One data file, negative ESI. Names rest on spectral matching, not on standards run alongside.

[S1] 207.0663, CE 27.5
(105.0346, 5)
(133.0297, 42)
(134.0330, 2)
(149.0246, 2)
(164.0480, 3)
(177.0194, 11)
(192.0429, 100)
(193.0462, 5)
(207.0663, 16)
Level 2: Methyl ferulate | C11H12O4 | [M-H]- | COC(=O)C=Cc1ccc(O)c(OC)c1. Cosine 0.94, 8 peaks.
Peaks: 207.0663 precursor; 192.0429 C10H8O4-•; 177.0194 C9H5O4-; 149.0246 C8H5O3-; 133.0297 C8H5O2-; 105.0346 C7H5O-

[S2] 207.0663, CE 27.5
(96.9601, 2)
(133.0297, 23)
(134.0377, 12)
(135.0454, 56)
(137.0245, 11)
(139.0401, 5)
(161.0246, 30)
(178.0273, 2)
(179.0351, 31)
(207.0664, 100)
[M-H]-, C11H12O4, CCOC(=O)C=Cc1ccc(O)c(O)c1, Ethyl caffeate [level 2].
Peaks: 207.0664 precursor; 179.0351 C9H7O4- caffeate; 161.0246 C9H5O3-; 139.0401 C7H7O3-; 137.0245 C7H5O3-; 135.0454 C8H7O2- (piece *C=Cc1ccc(O)c(O)c1); 134.0377 C8H6O2-•; 133.0297 C8H5O2- (piece *C=Cc1ccc(O)c(O)c1)

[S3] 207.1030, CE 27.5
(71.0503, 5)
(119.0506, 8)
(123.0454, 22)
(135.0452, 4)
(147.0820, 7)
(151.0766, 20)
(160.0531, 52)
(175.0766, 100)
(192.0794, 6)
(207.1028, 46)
The ion is C12H15O3-.
Peaks: 207.1028 precursor; 175.0766 C11H11O2-; 160.0531 C10H8O2-•; 151.0766 C9H11O2-; 147.0820 C10H11O-; 135.0452 C8H7O2-; 123.0454 C7H7O2-; 119.0506 C8H7O-; 71.0503 C4H7O-

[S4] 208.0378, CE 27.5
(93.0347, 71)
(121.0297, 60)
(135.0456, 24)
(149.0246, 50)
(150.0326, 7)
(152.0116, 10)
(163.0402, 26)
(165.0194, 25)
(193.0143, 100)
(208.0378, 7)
No confident match or formula.

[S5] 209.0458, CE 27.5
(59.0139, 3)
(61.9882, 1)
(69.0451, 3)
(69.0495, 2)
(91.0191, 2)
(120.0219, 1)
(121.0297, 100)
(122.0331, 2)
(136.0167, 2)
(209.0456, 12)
Ion C10H9O5-, likely [M-H]- of C10H10O5; structure open.
Peaks: 209.0456 precursor; 121.0297 C7H5O2-
Chance of each structure for C10H10O5 [M-H]-: 4-[(2-hydroxyethoxy)carbonyl]benzoic acid, O=C(O)c1ccc(C(=O)OCCO)cc1 (48%); other (52%)
